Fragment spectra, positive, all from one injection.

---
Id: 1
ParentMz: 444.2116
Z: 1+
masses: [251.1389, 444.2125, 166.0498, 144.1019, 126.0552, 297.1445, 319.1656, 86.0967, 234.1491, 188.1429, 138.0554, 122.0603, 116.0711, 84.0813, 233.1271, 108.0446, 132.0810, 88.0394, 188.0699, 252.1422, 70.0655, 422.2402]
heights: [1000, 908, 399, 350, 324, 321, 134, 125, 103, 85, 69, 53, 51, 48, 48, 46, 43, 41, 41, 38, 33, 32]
ann: ["C13H19N2O3+", "C23H30N3O6+ (precursor)", "C8H8NO3+", "C7H14NO2+", "C6H8NO2+", "C14H21N2O5+", "C17H23N2O4+", "C5H12N+", "C14H20NO2+", "C13H18N+", "C7H8NO2+", "C7H8NO+", "C5H10NO2+", "C5H10N+", "C13H17N2O2+", "C6H6NO+", "C9H10N+", "C3H6NO2+", "C11H10NO2+", null, null, null]
-> Likely formula C23H29N3O6 ([M+H]+, ion C23H30N3O6+). Estimated probability 0.92. Retention time: 187 s.

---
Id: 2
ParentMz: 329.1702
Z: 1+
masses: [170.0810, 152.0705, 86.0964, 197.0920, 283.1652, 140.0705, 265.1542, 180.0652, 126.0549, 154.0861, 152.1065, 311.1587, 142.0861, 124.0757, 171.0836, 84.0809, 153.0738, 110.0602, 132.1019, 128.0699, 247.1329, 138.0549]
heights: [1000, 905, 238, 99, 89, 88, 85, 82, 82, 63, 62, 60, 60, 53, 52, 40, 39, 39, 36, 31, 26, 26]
ann: ["C8H12NO3+", "C8H10NO2+", "C5H12N+", "C9H13N2O3+", "C14H23N2O4+ (loss of CH2O2)", "C7H10NO2+", "C14H21N2O3+ (loss of CH2O2 + H2O)", "C9H10NO3+", "C6H8NO2+", "C8H12NO2+", "C9H14NO+", "C15H23N2O5+ (loss of H2O)", "C7H12NO2+", "C7H10NO+", null, null, null, null, null, null, null, null]
-> Likely formula C15H24N2O6 ([M+H]+, ion C15H25N2O6+). Estimated probability 0.88. Retention time: 175 s.

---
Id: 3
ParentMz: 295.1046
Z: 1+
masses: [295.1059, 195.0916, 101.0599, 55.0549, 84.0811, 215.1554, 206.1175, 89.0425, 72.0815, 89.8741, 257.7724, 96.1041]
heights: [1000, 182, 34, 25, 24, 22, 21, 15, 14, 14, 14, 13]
ann: ["C15H16N2NaO3+ (precursor)", "C13H11N2+", "C5H9O2+", "C4H7+", "C5H10N+", null, null, null, "C4H10N+", null, null, null]
-> Composition C15H16N2NaO3+; not identified further. Another ion of the same compound would help confirm this. Estimated probability 0.94. Retention time: 183 s.

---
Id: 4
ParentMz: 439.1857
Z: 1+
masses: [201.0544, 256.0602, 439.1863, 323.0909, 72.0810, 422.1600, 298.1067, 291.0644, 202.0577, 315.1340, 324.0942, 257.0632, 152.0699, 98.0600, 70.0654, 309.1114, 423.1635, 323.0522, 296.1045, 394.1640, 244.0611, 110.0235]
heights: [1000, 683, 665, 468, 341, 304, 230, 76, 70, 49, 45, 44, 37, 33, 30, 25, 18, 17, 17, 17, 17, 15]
ann: ["C12H9O3+", "C14H10NO4+", "C24H27N2O6+ (precursor)", "C19H15O5+", "C4H10N+", "C24H24NO6+ (loss of NH3)", "C17H16NO4+", "C18H11O4+", null, "C17H19N2O4+", null, null, null, null, null, null, null, null, null, null, null, null]
-> Ion formula probably C24H27N2O6+. Estimated probability 0.88. Retention time: 176 s.

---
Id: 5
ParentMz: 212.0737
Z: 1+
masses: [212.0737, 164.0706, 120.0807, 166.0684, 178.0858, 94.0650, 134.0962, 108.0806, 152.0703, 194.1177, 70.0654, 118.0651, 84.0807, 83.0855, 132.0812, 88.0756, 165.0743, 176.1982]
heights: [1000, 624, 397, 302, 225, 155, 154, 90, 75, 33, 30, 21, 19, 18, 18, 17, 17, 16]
ann: ["C10H14NO2S+ (precursor)", "C9H10NO2+ (loss of CH4S)", "C8H10N+ (loss of C2H4O2S)", "C9H12NS+ (loss of CH2O2)", "C10H12NO2+ (loss of H2S)", "C6H8N+", "C9H12N+ (loss of CH2O2S)", "C7H10N+", "C8H10NO2+ (loss of C2H4S)", null, "C4H8N+", null, null, null, null, null, null, null]
-> Ion formula probably C10H14NO2S+. Estimated probability 0.61. Retention time: 178 s.

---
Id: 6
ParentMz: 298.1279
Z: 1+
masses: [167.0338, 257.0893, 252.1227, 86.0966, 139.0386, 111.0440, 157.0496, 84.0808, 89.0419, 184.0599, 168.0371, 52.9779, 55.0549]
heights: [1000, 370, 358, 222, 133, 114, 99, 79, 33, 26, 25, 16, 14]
ann: ["C8H7O4+", "C11H15NO6+•", "C13H18NO4+ (loss of CH2O2)", "C5H12N+", "C7H7O3+", "C6H7O2+", "C7H9O4+", "C5H10N+", null, null, null, null, null]
-> Likely formula C14H19NO6 ([M+H]+, ion C14H20NO6+). Estimated probability 0.95. Retention time: 175 s.

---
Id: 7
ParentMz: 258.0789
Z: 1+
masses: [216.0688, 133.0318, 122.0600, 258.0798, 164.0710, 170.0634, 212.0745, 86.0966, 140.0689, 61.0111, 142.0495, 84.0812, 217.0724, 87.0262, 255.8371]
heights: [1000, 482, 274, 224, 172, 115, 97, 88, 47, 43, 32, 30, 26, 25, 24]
ann: ["C9H14NO3S+ (loss of C2H2O)", "C5H9O2S+", "C7H8NO+", "C11H16NO4S+ (precursor)", "C9H10NO2+ (loss of C2H6O2S)", "C8H12NOS+ (loss of C3H4O3)", "C10H14NO2S+ (loss of CH2O2)", "C5H12N+", null, "C2H5S+", null, null, null, null, null]
-> Formula C11H15NO4S ([M+H]+), rings plus double bonds: 5. No structure assigned. Retention time: 187 s.

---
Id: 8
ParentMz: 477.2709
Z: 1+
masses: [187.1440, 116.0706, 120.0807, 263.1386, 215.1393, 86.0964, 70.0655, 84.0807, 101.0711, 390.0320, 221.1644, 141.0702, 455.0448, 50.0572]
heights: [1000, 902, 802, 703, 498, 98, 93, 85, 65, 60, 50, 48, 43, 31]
ann: ["C9H19N2O2+", "C5H10NO2+", "C8H10N+", "C14H19N2O3+", "C10H19N2O3+", "C5H12N+", "C4H8N+", "C5H10N+", "C4H9N2O+", null, "C13H21N2O+", "C11H9+", null, null]
-> Likely formula C24H36N4O6 ([M+H]+, ion C24H37N4O6+). Estimated probability 0.95. Retention time: 186 s.
Candidates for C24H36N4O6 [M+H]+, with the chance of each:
- CCC(C)C(NC(=O)C(N)C(C)O)C(=O)NC(Cc1ccccc1)C(=O)N1CCCC1C(=O)O (in silico) (0.13)
- CC(C)CC(NC(=O)C(N)C(C)O)C(=O)NC(Cc1ccccc1)C(=O)N1CCCC1C(=O)O (in silico) (0.08)
- not listed (0.79)

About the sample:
Organism: Rattus norvegicus
Mass spectrometer: Q Exactive
Study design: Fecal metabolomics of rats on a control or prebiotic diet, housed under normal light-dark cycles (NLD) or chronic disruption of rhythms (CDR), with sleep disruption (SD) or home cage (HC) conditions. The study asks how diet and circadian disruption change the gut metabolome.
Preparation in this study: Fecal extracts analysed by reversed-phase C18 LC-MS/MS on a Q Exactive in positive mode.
Sample: treatment: prebiotic diet; material: feces
Dataset: ONR Primary - Rat - fecal
